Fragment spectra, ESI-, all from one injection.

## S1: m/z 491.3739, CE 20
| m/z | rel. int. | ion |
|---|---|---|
| 168.0429 | 8 | C8H8O4-• |
| 213.1494 | 6 | C12H21O3- |
| 241.1807 | 6 | C14H25O3- |
| 297.2433 | 6 | C18H33O3- |
| 447.3837 | 69 | C29H51O3- loss of CO2 |
| 448.3871 | 15 |  |
| 473.3628 | 19 | C30H49O4- loss of H2O |
| 491.3734 | 999 | precursor |
-> C30H51O5-; most likely C30H52O5 as [M-H]-. No structure assigned.

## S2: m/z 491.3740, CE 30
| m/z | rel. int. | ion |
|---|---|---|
| 78.9590 | 27 |  |
| 168.0430 | 30 |  |
| 195.1390 | 25 | C12H19O2- |
| 213.1496 | 110 | C12H21O3- |
| 241.1808 | 71 | C14H25O3- |
| 249.1859 | 28 | C16H25O2- |
| 267.1965 | 43 | C16H27O3- |
| 269.2121 | 72 | C16H29O3- |
| 277.2172 | 34 | C18H29O2- |
| 279.2328 | 22 | C18H31O2- |
| 295.2277 | 57 | C18H31O3- |
| 297.2434 | 90 | C18H33O3- |
| 305.2486 | 26 | C20H33O2- |
| 319.2641 | 192 | C21H35O2- |
| 320.2674 | 29 |  |
| 429.3733 | 88 | C29H49O2- loss of CH2O3 |
| 447.3839 | 506 | C29H51O3- loss of CO2 |
| 448.3872 | 128 |  |
| 473.3631 | 212 | C30H49O4- loss of H2O |
| 474.3664 | 54 |  |
| 491.3736 | 999 | precursor |
-> C30H51O5-; most likely C30H52O5 as [M-H]-. No structure assigned.

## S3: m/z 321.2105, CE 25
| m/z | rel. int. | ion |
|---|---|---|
| 78.9592 | 15 |  |
| 96.9603 | 46 | HO4S- |
| 131.0363 | 11 |  |
| 148.9527 | 22 |  |
| 193.0504 | 5 |  |
| 199.1704 | 13 | C12H23O2- |
| 321.2102 | 999 | precursor |
-> C16H33O4S-; most likely C16H34O4S as [M-H]-. No structure assigned. Likely class: Organic sulfuric acids and derivatives.
Structure candidates for C16H34O4S [M-H]-, most likely first: 2-hexyldecyl hydrogen sulfate, CCCCCCCCC(CCCCCC)COS(=O)(=O)O: 16%; Hexadecyl sulfate, CCCCCCCCCCCCCCCCOS(=O)(=O)O: 15%; 2,5-dimethyltetradecyl hydrogen sulfate, CCCCCCCCCC(C)CCC(C)COS(=O)(=O)O: 12%; 2-pentylundecyl hydrogen sulfate, CCCCCCCCCC(CCCCC)COS(=O)(=O)O: 7%; hexadecan-2-yl hydrogen sulfate, CCCCCCCCCCCCCCC(C)OS(=O)(=O)O: 5%; not listed: 45%

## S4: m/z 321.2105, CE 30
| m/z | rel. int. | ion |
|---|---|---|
| 78.9593 | 26 |  |
| 96.9603 | 185 | HO4S- |
| 131.0365 | 21 |  |
| 148.9529 | 21 |  |
| 199.1703 | 18 | C12H23O2- |
| 321.2102 | 999 | precursor |
-> C16H33O4S-; most likely C16H34O4S as [M-H]-. No structure assigned. Likely class: Organic sulfuric acids and derivatives.
Structure candidates for C16H34O4S [M-H]-, most likely first: 2-hexyldecyl hydrogen sulfate, CCCCCCCCC(CCCCCC)COS(=O)(=O)O: 16%; Hexadecyl sulfate, CCCCCCCCCCCCCCCCOS(=O)(=O)O: 15%; 2,5-dimethyltetradecyl hydrogen sulfate, CCCCCCCCCC(C)CCC(C)COS(=O)(=O)O: 12%; 2-pentylundecyl hydrogen sulfate, CCCCCCCCCC(CCCCC)COS(=O)(=O)O: 7%; hexadecan-2-yl hydrogen sulfate, CCCCCCCCCCCCCCC(C)OS(=O)(=O)O: 5%; not listed: 45%

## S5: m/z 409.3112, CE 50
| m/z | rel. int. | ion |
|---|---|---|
| 78.9590 | 13 |  |
| 152.9958 | 15 |  |
| 335.2379 | 23 | C24H31O- loss of C4H10O |
| 337.2175 | 7 | C23H29O2- loss of C5H12 |
| 347.3320 | 9 |  |
| 351.2331 | 9 | C24H31O2- loss of C4H10 |
| 352.2402 | 11 | C24H32O2-• |
| 353.2484 | 24 | C24H33O2- loss of C4H8 |
| 391.3218 | 16 |  |
| 393.2798 | 24 | C27H37O2- loss of CH4 |
| 394.2862 | 19 | C27H38O2-• |
| 409.3109 | 999 | precursor |
-> Ion formula C28H41O2-; adduct and structure open.

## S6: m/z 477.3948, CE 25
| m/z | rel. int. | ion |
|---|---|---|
| 253.2174 | 41 | C16H29O2- |
| 281.2486 | 47 | C18H33O2- |
| 415.3938 | 21 | C29H51O- loss of CH2O3 |
| 433.3678 | 32 | C28H49O3- loss of C2H4O |
| 433.4041 | 46 | C29H53O2- loss of CO2 |
| 434.3713 | 5 |  |
| 434.4076 | 12 |  |
| 459.3836 | 80 | C30H51O3- loss of H2O |
| 460.3870 | 18 |  |
| 477.3942 | 999 | precursor |
-> C30H53O4-; most likely C30H54O4 as [M-H]-. No structure assigned. Likely class: Fatty Acyls.

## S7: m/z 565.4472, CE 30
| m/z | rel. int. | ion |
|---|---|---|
| 134.9877 | 20 |  |
| 237.2226 | 63 | C16H29O- |
| 249.1864 | 52 | C16H25O2- |
| 251.2017 | 15 | C16H27O2- |
| 263.2382 | 48 | C18H31O- |
| 265.2537 | 47 | C18H33O- |
| 269.2120 | 26 | C16H29O3- |
| 282.2803 | 40 |  |
| 283.2646 | 30 | C18H35O2- |
| 287.2228 | 36 | C16H31O4- |
| 297.2438 | 29 | C18H33O3- |
| 308.2960 | 177 |  |
| 309.2993 | 45 |  |
| 311.2232 | 19 | C18H31O4- |
| 313.2383 | 41 | C18H33O4- |
| 315.2541 | 296 | C18H35O4- |
| 316.2573 | 27 |  |
| 324.2907 | 32 |  |
| 336.3271 | 32 |  |
| 503.4458 | 15 | C33H59O3- loss of CH2O3 |
| 521.4565 | 40 | C33H61O4- loss of CO2 |
| 529.4251 | 12 | C34H57O4- loss of 2 H2O |
| 547.4357 | 111 | C34H59O5- loss of H2O |
| 548.4400 | 21 |  |
| 565.4463 | 999 | precursor |
-> Ion formula C34H61O6-; adduct and structure open.

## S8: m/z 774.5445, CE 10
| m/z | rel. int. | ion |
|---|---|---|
| 89.0231 | 7 |  |
| 112.9842 | 7 |  |
| 281.2477 | 18 | C18H33O2- |
| 282.2504 | 10 |  |
| 327.2313 | 40 |  |
| 329.2481 | 95 | C22H33O2- |
| 714.5059 | 59 |  |
| 715.5089 | 14 |  |
| 774.5394 | 999 | precursor |
-> [M-H]- of PE O-40:7, C45H78NO7P.

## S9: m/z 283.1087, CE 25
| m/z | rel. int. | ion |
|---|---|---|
| 212.1078 | 35 | C14H14NO- loss of C2HNO2 |
| 226.0745 | 19 |  |
| 240.0902 | 84 | C14H12N2O2-• |
| 241.0980 | 149 | C14H13N2O2- loss of C2H2O |
| 255.1137 | 345 | C15H15N2O2- loss of CO |
| 256.1172 | 39 |  |
| 283.1086 | 999 | precursor |
-> C16H15N2O3-; most likely C16H16N2O3 as [M-H]-. No structure assigned.

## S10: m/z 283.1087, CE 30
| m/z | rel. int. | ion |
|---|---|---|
| 159.0562 | 34 | C9H7N2O- |
| 212.1078 | 160 | C14H14NO- loss of C2HNO2 |
| 225.0667 | 83 | C13H9N2O2- loss of C3H6O |
| 226.0746 | 93 | C13H10N2O2-• |
| 227.1187 | 44 | C14H15N2O- loss of C2O2 |
| 240.0902 | 342 | C14H12N2O2-• |
| 241.0980 | 497 | C14H13N2O2- loss of C2H2O |
| 242.1016 | 53 |  |
| 255.1137 | 775 | C15H15N2O2- loss of CO |
| 256.1172 | 93 |  |
| 283.1086 | 999 | precursor |
-> C16H15N2O3-; most likely C16H16N2O3 as [M-H]-. No structure assigned.

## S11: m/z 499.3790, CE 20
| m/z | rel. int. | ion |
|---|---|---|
| 69.0341 | 10 | C4H5O- |
| 113.0241 | 16 | C5H5O3- |
| 152.9955 | 32 |  |
| 172.0874 | 15 |  |
| 187.0968 | 5 | C9H15O4- |
| 243.1233 | 10 |  |
| 255.2328 | 18 | C16H31O2- |
| 261.1340 | 14 |  |
| 303.2326 | 55 | C20H31O2- |
| 327.2895 | 11 | C20H39O3- |
| 351.2893 | 8 | C22H39O3- |
| 411.3108 | 5 |  |
| 425.3635 | 9 |  |
| 455.3881 | 11 | C31H51O2- loss of CO2 |
| 481.3677 | 16 | C32H49O3- loss of H2O |
| 499.3779 | 999 | precursor |
-> C32H51O4-; most likely C32H52O4 as [M-H]-. No structure assigned.
Structure candidates for C32H52O4 [M-H]-, most likely first: CC(C)CCCC(C)C1CCC2C3CC=C4CC(OC(=O)CCCC(=O)O)CCC4(C)C3CCC12C: 17%; CCC=CCC=CCC=CCC=CCC=CCCCC(=O)OC(CCCCCCCCC)CC(=O)O: 3%; not listed: 80%

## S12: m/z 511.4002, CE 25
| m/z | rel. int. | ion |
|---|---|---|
| 224.0693 | 21 |  |
| 279.2327 | 12 | C18H31O2- |
| 281.2485 | 20 | C18H33O2- |
| 283.2641 | 13 | C18H35O2- |
| 297.2432 | 18 | C18H33O3- |
| 449.3994 | 59 | C29H53O3- loss of CH2O3 |
| 450.4026 | 12 |  |
| 451.3788 | 306 | C28H51O4- loss of C2H4O2 |
| 452.3823 | 68 |  |
| 493.3893 | 117 | C30H53O5- loss of H2O |
| 494.3929 | 30 |  |
| 511.3997 | 999 | precursor |
-> Ion formula C30H55O6-; adduct and structure open.

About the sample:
Source given for the study: Homo sapiens
Study: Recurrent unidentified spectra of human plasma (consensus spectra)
